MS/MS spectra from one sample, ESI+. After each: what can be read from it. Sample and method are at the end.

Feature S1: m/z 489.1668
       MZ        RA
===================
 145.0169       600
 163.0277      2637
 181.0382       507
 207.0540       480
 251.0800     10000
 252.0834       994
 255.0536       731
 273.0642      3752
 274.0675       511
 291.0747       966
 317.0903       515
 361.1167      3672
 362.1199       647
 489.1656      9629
Unassigned. Retention 3.3 min.

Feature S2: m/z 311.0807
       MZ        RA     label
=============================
  92.0499      1971  C6H6N+
 108.0447      3479 C6H6NO+
 154.0610       345 C6H8N3O2+
 155.0689       524
 156.0113      6128 C6H6NO2S+
 156.0767      8745 C6H10N3O2+
 157.0148       514
 157.0806       673
 173.0583       372
 218.0228      1299 C6H8N3O4S+
 230.0796       347
 236.0333       410
 245.1030      1864 C12H13N4O2+
 311.0805     10000 C12H15N4O4S+ precursor
[M+H]+, C12H14N4O4S, COc1cc(NS(=O)(=O)c2ccc(N)cc2)nc(OC)n1, Sulfadimethoxine [level 2] Ambiguous: Sulfadoxine (COc1ncnc(NS(=O)(=O)c2ccc(N)cc2)c1OC) fits too. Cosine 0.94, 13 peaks. Retention 3.3 min.

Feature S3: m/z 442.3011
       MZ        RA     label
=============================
  85.0653      1877  C5H9O+
  87.0445      4153 C4H7O2+
  89.0602      2341 C4H9O2+
 103.0757     10000 C5H11O2+
 104.0790       595
 117.0911       717 C6H13O2+
 129.0910      2737 C7H13O2+
 130.0945       272
 133.0859      1555 C6H13O3+
 147.1014      3423 C7H15O3+
 148.1048       301
 173.1172      1205 C9H17O3+
 177.1123       388
 442.3008      1584 C20H44NO9+ precursor
C20H44NO9+; most likely C20H40O9 as [M+NH4]+. No structure assigned. Retention 3.4 min.
Ranked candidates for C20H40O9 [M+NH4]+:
  C=CCOCCOCCOCCOCCOCCOCCOCCOCCOC: 0.44
  COCCOCCOCCOCCOCCOCCOCCC(=O)OC(C)(C)C: 0.04
  C=C(C)OCCOCCOCCOCCOCCOCCOCCOCCOC (in silico): 0.03
  other: 0.49

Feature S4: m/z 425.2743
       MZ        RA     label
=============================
  85.0653      2013  C5H9O+
  87.0446      4771 C4H7O2+
  89.0602      2742 C4H9O2+
 103.0757     10000 C5H11O2+
 104.0790       463
 117.0911       577 C6H13O2+
 129.0911      1564 C7H13O2+
 133.0861      1229 C6H13O3+
 147.1015      1659 C7H15O3+
 155.0702       346
 173.0809       350
 173.1170       403 C9H17O3+
 177.1140       214
 217.1099       224
C20H41O9+; most likely C20H40O9 as [M+H]+. No structure assigned. Retention 3.4 min.
Ranked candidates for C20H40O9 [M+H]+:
  C=CCOCCOCCOCCOCCOCCOCCOCCOCCOC: 0.47
  C=C(C)OCCOCCOCCOCCOCCOCCOCCOCCOC (in silico): 0.03
  other: 0.50

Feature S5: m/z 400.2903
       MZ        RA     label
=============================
  83.0496      1649  C5H7O+
  87.0809      2544 C5H11O+
  89.0602      6899 C4H9O2+
 101.0600      1364 C5H9O2+
 103.0757     10000 C5H11O2+
 111.0443      7300 C6H7O2+
 129.0547      2673 C6H9O3+
 131.1067      4155 C7H15O2+
 147.1015      3843 C7H15O3+
 155.0701      5596
 173.0807      5303
 175.1327      1432 C9H19O3+
 217.1069      2993
 400.2896      1628 C18H42NO8+ precursor
C18H42NO8+; most likely C18H38O8 as [M+NH4]+. No structure assigned. Retention 3.5 min.
Ranked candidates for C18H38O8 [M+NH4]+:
  CCCOCCOCCOCCOCCOCCOCCOCCOC: 0.10
  COCCOCCOCCOCCOCCOCCOCCOC(C)C: 0.06
  other: 0.84

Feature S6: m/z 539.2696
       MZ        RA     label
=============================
  83.0497       616  C5H7O+
 111.0443      2499 C6H7O2+
 129.0547       520 C6H9O3+
 155.0701     10000
 156.0735      1013
 173.0807      4890
 174.0841       482
 199.0963       565 C10H15O4+
 217.1069      7075
 218.1101       920
 261.1329      1725 C12H21O6+
 389.1802       588 C18H29O9+
 433.2065      2756 C20H33O10+
 434.2098       815
C24H43O13+; most likely C24H42O13 as [M+H]+. No structure assigned. Class: Carboxylic acids and derivatives. Retention 3.5 min.
Ranked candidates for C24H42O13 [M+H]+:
  O=C(CCCCC(=O)OCCOCCOC(=O)CCCCC(=O)OCCOCCO)OCCOCCO (in silico): 0.13
  other: 0.87

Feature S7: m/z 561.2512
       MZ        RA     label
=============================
  89.0603        79 C4H9O2+
 103.0757       131 C5H11O2+
 327.1416        57
 473.1985       125
 561.2515     10000 C24H42NaO13+ precursor
C24H42NaO13+; most likely C24H42O13 as [M+Na]+. No structure assigned. This ion alone may not settle the call. Retention 3.5 min.

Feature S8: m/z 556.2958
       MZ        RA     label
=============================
 103.0756       659 C5H11O2+
 111.0443      2292 C6H7O2+
 155.0701     10000
 156.0735       994
 173.0807      5474
 199.0964       635 C10H15O4+
 217.1068      9722
 218.1102      1222
 261.1329      2808 C12H21O6+
 289.1114       580
 389.1801       765
 433.2064      4578
 434.2098      1378
 477.2326       646 C22H37O11+
C24H46NO13+; most likely C24H42O13 as [M+NH4]+. No structure assigned. Class: Carboxylic acids and derivatives. Retention 3.5 min.
Ranked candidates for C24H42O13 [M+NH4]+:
  O=C(CCCCC(=O)OCCOCCOC(=O)CCCCC(=O)OCCOCCO)OCCOCCO (in silico): 0.18
  other: 0.82

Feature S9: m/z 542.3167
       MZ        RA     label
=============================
  89.0602      3069 C4H9O2+
 111.0443      2129 C6H7O2+
 133.0859      1621 C6H13O3+
 137.0596       821 C8H9O2+
 155.0701     10000
 156.0736       966
 173.0808      6128
 199.0963       603 C10H15O4+
 217.1068      3381
 261.1330      3569 C12H21O6+
 305.1591      1681 C14H25O7+
 349.1853       687 C16H29O8+
 525.2900      1304 C24H45O12+
 542.3168      1313 C24H48NO12+ precursor
C24H48NO12+; most likely C24H44O12 as [M+NH4]+. No structure assigned. Retention 3.5 min.

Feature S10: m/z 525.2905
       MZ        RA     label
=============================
  83.0496       864  C5H7O+
  89.0602      3052 C4H9O2+
 111.0442      2278 C6H7O2+
 127.0754       536 C7H11O2+
 133.0858      1410 C6H13O3+
 137.0596       720 C8H9O2+
 155.0701     10000
 156.0735       959
 173.0807      5581
 174.0840       570
 199.0963       492 C10H15O4+
 217.1068      2678
 261.1329      2527 C12H21O6+
 305.1590       839 C14H25O7+
C24H45O12+; most likely C24H44O12 as [M+H]+. No structure assigned. Retention 3.5 min.

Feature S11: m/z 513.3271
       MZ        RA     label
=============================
  85.0653      2406  C5H9O+
  87.0446      5054 C4H7O2+
  89.0602      2883 C4H9O2+
 103.0757     10000 C5H11O2+
 104.0790       568
 117.0911       873 C6H13O2+
 129.0910      2250 C7H13O2+
 133.0859      1294 C6H13O3+
 147.1014      2206 C7H15O3+
 155.0700       327
 173.0808       435
 173.1169       606 C9H17O3+
 217.1069       450
 219.0761       845
C24H49O11+; most likely C24H48O11 as [M+H]+. No structure assigned. Retention 3.5 min.
Ranked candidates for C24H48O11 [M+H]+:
  C=CCOCCOCCOCCOCCOCCOCCOCCOCCOCCOCCOC: 0.14
  other: 0.86

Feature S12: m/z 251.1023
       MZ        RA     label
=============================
 103.0756       759 C5H11O2+
 106.0654       948  C7H8N+
 121.0761      1906 C7H9N2+
 147.0552      1350 C8H7N2O+
 149.0709      2054 C8H9N2O+
 163.1228      1083 C10H15N2+
 175.0501      5264 C9H7N2O2+
 176.0537       602
 187.0864       682 C11H11N2O+
 189.1021      1013 C11H13N2O+
 193.0607      7773 C9H9N2O3+
 194.0641       906
 207.1125      1094 C11H15N2O2+
 251.1024     10000 C12H15N2O4+ precursor
Composition C12H15N2O4+; not identified further. Retention 3.5 min.

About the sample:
Source: Homo sapiens
MS platform: Q Exactive
Preparation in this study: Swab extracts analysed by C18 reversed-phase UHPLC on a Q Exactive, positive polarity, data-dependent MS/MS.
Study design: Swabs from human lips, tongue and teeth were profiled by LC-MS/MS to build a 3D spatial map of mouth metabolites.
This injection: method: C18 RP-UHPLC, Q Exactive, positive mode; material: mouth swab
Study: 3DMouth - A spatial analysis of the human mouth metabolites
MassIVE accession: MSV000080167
